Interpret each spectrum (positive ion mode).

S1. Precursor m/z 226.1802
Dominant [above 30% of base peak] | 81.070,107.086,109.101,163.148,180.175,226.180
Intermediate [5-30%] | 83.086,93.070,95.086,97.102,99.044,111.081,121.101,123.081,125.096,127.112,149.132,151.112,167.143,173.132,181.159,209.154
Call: Level 3: related to the [M+H-H2O]+ ion of Brassylic acid, O=C(O)CCCCCCCCCCCC(=O)O, with +HN -O (-0.9840 Da). 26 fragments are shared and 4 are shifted. That gives C13H24NO2+. The scaffold is a hypothesis. Observed at 226 s.
Assigned peaks: m/z 81.070 C6H9+ | m/z 83.086 C6H11+ | m/z 93.070 C7H9+ | m/z 95.086 C7H11+ | m/z 97.102 C7H13+ | m/z 107.086 C8H11+ | m/z 109.101 C8H13+ | m/z 111.081 C7H11O+ | m/z 121.101 C9H13+ | m/z 149.132 C11H17+ (loss of C2H7NO2) | m/z 163.148 C12H19+ (loss of CH5NO2) | m/z 173.132 C13H17+ (loss of 2 H2O + NH3) | m/z 180.175 C12H22N+ (loss of CH2O2) | m/z 181.159 C12H21O+ (loss of CH3NO) | m/z 209.154 C13H21O2+ (loss of NH3) | m/z 226.180 C13H24NO2+ (precursor)

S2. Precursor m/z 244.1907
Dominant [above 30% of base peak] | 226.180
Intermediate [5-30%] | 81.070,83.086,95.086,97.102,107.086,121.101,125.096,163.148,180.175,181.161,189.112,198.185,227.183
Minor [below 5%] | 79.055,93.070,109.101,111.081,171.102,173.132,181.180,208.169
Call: C13H26NO3+; most likely C13H25NO3 as [M+H]+. No structure assigned. Class: Fatty Acyls. (p = 0.95). Observed at 227 s.
Assigned peaks: m/z 81.070 C6H9+ | m/z 83.086 C6H11+ | m/z 93.070 C7H9+ | m/z 95.086 C7H11+ | m/z 97.102 C7H13+ | m/z 107.086 C8H11+ | m/z 121.101 C9H13+ | m/z 163.148 C12H19+ (loss of CH7NO3) | m/z 173.132 C13H17+ (loss of H9NO3) | m/z 180.175 C12H22N+ (loss of CH2O2 + H2O) | m/z 198.185 C12H24NO+ (loss of CH2O2) | m/z 208.169 C13H22NO+ (loss of 2 H2O) | m/z 226.180 C13H24NO2+ (loss of H2O)
Chance of each structure for C13H25NO3 [M+H]+: 21% 13-amino-13-oxotridecanoic acid, NC(=O)CCCCCCCCCCCC(=O)O (in silico) | 79% something else

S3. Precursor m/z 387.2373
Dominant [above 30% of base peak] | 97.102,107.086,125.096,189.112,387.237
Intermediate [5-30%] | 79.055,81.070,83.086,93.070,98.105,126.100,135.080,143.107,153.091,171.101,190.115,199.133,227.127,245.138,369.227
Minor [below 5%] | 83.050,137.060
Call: The ion is C20H35O7+. (p = 0.97). Observed at 228 s.
Assigned peaks: m/z 79.055 C6H7+ | m/z 81.070 C6H9+ | m/z 83.050 C5H7O+ | m/z 83.086 C6H11+ | m/z 93.070 C7H9+ | m/z 97.102 C7H13+ | m/z 107.086 C8H11+ | m/z 135.080 C9H11O+ | m/z 137.060 C8H9O2+ | m/z 143.107 C8H15O2+ | m/z 153.091 C9H13O2+ | m/z 171.101 C9H15O3+ | m/z 189.112 C9H17O4+ | m/z 199.133 C11H19O3+ | m/z 227.127 C12H19O4+ | m/z 245.138 C12H21O5+ | m/z 369.227 C20H33O6+ (loss of H2O) | m/z 387.237 C20H35O7+ (precursor)

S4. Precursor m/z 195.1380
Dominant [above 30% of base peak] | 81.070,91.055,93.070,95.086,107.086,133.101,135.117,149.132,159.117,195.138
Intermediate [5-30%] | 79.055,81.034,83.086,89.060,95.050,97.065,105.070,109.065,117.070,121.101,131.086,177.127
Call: The ion is C12H19O2+. (p = 1.00). Observed at 229 s.
Assigned peaks: m/z 79.055 C6H7+ | m/z 81.034 C5H5O+ | m/z 81.070 C6H9+ | m/z 83.086 C6H11+ | m/z 91.055 C7H7+ | m/z 93.070 C7H9+ | m/z 95.050 C6H7O+ | m/z 95.086 C7H11+ | m/z 97.065 C6H9O+ (loss of C6H10O) | m/z 105.070 C8H9+ (loss of C4H10O2) | m/z 107.086 C8H11+ (loss of C4H8O2) | m/z 109.065 C7H9O+ (loss of C5H10O) | m/z 117.070 C9H9+ (loss of C3H10O2) | m/z 121.101 C9H13+ (loss of C3H6O2) | m/z 131.086 C10H11+ (loss of C2H8O2) | m/z 133.101 C10H13+ (loss of C2H6O2) | m/z 135.117 C10H15+ (loss of C2H4O2) | m/z 149.132 C11H17+ (loss of CH2O2) | m/z 159.117 C12H15+ (loss of 2 H2O) | m/z 177.127 C12H17O+ (loss of H2O) | m/z 195.138 C12H19O2+ (precursor)

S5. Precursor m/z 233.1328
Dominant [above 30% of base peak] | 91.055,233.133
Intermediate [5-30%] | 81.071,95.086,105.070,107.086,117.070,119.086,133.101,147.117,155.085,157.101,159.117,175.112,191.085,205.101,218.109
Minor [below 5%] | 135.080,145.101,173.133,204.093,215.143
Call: Ion formula probably C18H17+. (p = 0.78). Observed at 229 s.
Assigned peaks: m/z 81.071 C6H9+ | m/z 91.055 C7H7+ | m/z 95.086 C7H11+ | m/z 105.070 C8H9+ | m/z 107.086 C8H11+ | m/z 117.070 C9H9+ | m/z 119.086 C9H11+ | m/z 133.101 C10H13+ | m/z 145.101 C11H13+ (loss of C7H4) | m/z 155.085 C12H11+ (loss of C6H6) | m/z 157.101 C12H13+ (loss of C6H4) | m/z 191.085 C15H11+ (loss of C3H6) | m/z 204.093 C16H12+• | m/z 205.101 C16H13+ (loss of C2H4) | m/z 218.109 C17H14+• | m/z 233.133 C18H17+ (precursor)

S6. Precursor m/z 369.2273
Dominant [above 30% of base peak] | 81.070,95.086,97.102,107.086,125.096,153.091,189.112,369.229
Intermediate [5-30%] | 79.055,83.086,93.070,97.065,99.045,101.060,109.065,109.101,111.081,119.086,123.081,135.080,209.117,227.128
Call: The ion is C20H33O6+. (p = 1.00). Observed at 230 s.
Assigned peaks: m/z 79.055 C6H7+ | m/z 81.070 C6H9+ | m/z 83.086 C6H11+ | m/z 93.070 C7H9+ | m/z 95.086 C7H11+ | m/z 97.065 C6H9O+ | m/z 97.102 C7H13+ | m/z 99.045 C5H7O2+ | m/z 101.060 C5H9O2+ | m/z 107.086 C8H11+ | m/z 109.065 C7H9O+ | m/z 109.101 C8H13+ | m/z 111.081 C7H11O+ | m/z 119.086 C9H11+ | m/z 135.080 C9H11O+ | m/z 153.091 C9H13O2+ | m/z 189.112 C9H17O4+ | m/z 209.117 C12H17O3+ | m/z 227.128 C12H19O4+ | m/z 369.229 C20H33O6+ (precursor)

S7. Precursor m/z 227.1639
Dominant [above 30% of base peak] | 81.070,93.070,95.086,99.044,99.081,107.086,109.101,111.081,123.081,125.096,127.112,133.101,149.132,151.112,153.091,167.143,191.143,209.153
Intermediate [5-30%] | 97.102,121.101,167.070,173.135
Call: C13H23O3+; most likely C13H22O3 as [M+H]+. No structure assigned. (p = 0.88). Observed at 232 s.
Assigned peaks: m/z 81.070 C6H9+ | m/z 93.070 C7H9+ | m/z 95.086 C7H11+ | m/z 97.102 C7H13+ | m/z 99.044 C5H7O2+ | m/z 99.081 C6H11O+ | m/z 107.086 C8H11+ | m/z 109.101 C8H13+ | m/z 111.081 C7H11O+ | m/z 121.101 C9H13+ | m/z 127.112 C8H15O+ | m/z 133.101 C10H13+ (loss of C3H10O3) | m/z 149.132 C11H17+ (loss of C2H6O3) | m/z 151.112 C10H15O+ (loss of C3H8O2) | m/z 153.091 C9H13O2+ (loss of C4H10O) | m/z 167.143 C11H19O+ (loss of C2H4O2) | m/z 191.143 C13H19O+ (loss of 2 H2O) | m/z 209.153 C13H21O2+ (loss of H2O)
Chance of each structure for C13H22O3 [M+H]+: 19% 6,6-dimethyl-2,5,10-undecanetrione, CC(=O)CCCC(C)(C)C(=O)CCC(C)=O | 81% something else

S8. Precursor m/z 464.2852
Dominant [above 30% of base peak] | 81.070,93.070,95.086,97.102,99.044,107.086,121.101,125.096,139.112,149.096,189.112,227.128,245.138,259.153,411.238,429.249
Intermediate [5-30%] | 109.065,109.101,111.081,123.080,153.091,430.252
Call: The ion is C22H42NO9+. Class: Glycerolipids. (p = 1.00). Observed at 233 s.
Assigned peaks: m/z 81.070 C6H9+ | m/z 93.070 C7H9+ | m/z 95.086 C7H11+ | m/z 97.102 C7H13+ | m/z 99.044 C5H7O2+ | m/z 107.086 C8H11+ | m/z 109.065 C7H9O+ | m/z 109.101 C8H13+ | m/z 111.081 C7H11O+ | m/z 121.101 C9H13+ | m/z 139.112 C9H15O+ | m/z 149.096 C10H13O+ | m/z 153.091 C9H13O2+ | m/z 189.112 C9H17O4+ | m/z 227.128 C12H19O4+ | m/z 245.138 C12H21O5+ | m/z 259.153 C13H23O5+ | m/z 411.238 C22H35O7+ (loss of 2 H2O + NH3) | m/z 429.249 C22H37O8+ (loss of H2O + NH3)

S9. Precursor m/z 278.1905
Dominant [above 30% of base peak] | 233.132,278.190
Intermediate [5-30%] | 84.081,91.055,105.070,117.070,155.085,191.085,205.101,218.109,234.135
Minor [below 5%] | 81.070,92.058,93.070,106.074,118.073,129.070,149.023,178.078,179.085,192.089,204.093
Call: The ion is C20H24N+. Class: Dibenzocycloheptenes. (p = 1.00). Observed at 233 s.
Assigned peaks: m/z 81.070 C6H9+ | m/z 84.081 C5H10N+ | m/z 91.055 C7H7+ | m/z 105.070 C8H9+ | m/z 117.070 C9H9+ | m/z 129.070 C10H9+ | m/z 155.085 C12H11+ | m/z 179.085 C14H11+ (loss of C6H13N) | m/z 191.085 C15H11+ (loss of C5H13N) | m/z 205.101 C16H13+ (loss of C4H11N) | m/z 218.109 C17H14+• | m/z 233.132 C18H17+ (loss of C2H7N) | m/z 278.190 C20H24N+ (precursor)

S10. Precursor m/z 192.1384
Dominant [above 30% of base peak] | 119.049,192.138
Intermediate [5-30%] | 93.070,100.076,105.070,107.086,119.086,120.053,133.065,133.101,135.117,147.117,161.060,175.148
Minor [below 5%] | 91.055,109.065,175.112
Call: The ion is C12H18NO+. (p = 1.00). Observed at 234 s.
Assigned peaks: m/z 91.055 C7H7+ | m/z 93.070 C7H9+ (loss of C5H9NO) | m/z 100.076 C5H10NO+ (loss of C7H8) | m/z 105.070 C8H9+ (loss of C4H9NO) | m/z 107.086 C8H11+ (loss of C4H7NO) | m/z 109.065 C7H9O+ (loss of C5H9N) | m/z 119.049 C8H7O+ (loss of C4H11N) | m/z 119.086 C9H11+ (loss of C3H7NO) | m/z 133.065 C9H9O+ (loss of C3H9N) | m/z 133.101 C10H13+ (loss of C2H5NO) | m/z 135.117 C10H15+ (loss of C2H3NO) | m/z 147.117 C11H15+ (loss of CH3NO) | m/z 192.138 C12H18NO+ (precursor)

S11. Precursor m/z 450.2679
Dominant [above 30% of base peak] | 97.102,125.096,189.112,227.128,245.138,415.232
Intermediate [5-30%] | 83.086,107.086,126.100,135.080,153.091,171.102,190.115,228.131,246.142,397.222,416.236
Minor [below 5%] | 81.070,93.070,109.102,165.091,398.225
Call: Ion formula probably C21H40NO9+. Observed at 237 s.
Assigned peaks: m/z 83.086 C6H11+ | m/z 93.070 C7H9+ | m/z 97.102 C7H13+ | m/z 107.086 C8H11+ | m/z 109.102 C8H13+ | m/z 135.080 C9H11O+ | m/z 153.091 C9H13O2+ | m/z 171.102 C9H15O3+ | m/z 189.112 C9H17O4+ | m/z 227.128 C12H19O4+ | m/z 245.138 C12H21O5+ | m/z 397.222 C21H33O7+ (loss of 2 H2O + NH3) | m/z 415.232 C21H35O8+ (loss of H2O + NH3)

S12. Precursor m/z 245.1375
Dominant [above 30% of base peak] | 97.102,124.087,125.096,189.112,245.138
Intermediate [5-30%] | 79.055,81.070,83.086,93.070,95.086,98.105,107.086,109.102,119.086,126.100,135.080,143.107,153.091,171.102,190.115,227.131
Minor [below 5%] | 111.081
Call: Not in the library, but it fragments like Diethyl 2-methyl-3-oxosuccinate (CCOC(=O)C(=O)C(C)C(=O)OCC) offset by +42.0470 = +C3H6. (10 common, 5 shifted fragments) Formula C12H20O5, [M+H]+. The formula is firmer than the structure. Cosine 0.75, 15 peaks. Co-elutes with S11, which gives this ion as a fragment: possibly formed in the source. Observed at 238 s.
Assigned peaks: m/z 79.055 C6H7+ | m/z 81.070 C6H9+ | m/z 83.086 C6H11+ | m/z 93.070 C7H9+ | m/z 97.102 C7H13+ | m/z 107.086 C8H11+ | m/z 109.102 C8H13+ | m/z 111.081 C7H11O+ | m/z 135.080 C9H11O+ | m/z 153.091 C9H13O2+ (loss of C3H8O3) | m/z 171.102 C9H15O3+ (loss of C3H6O2) | m/z 189.112 C9H17O4+ (loss of C3H4O) | m/z 245.138 C12H21O5+ (precursor)

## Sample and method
Listed for the study as a whole: Homo sapiens, environmental samples
MS platform: Orbitrap (Q-Exactive)
Preparation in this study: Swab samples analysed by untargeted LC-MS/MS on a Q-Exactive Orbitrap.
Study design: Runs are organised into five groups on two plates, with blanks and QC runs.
Sample metadata: material: swab
Repository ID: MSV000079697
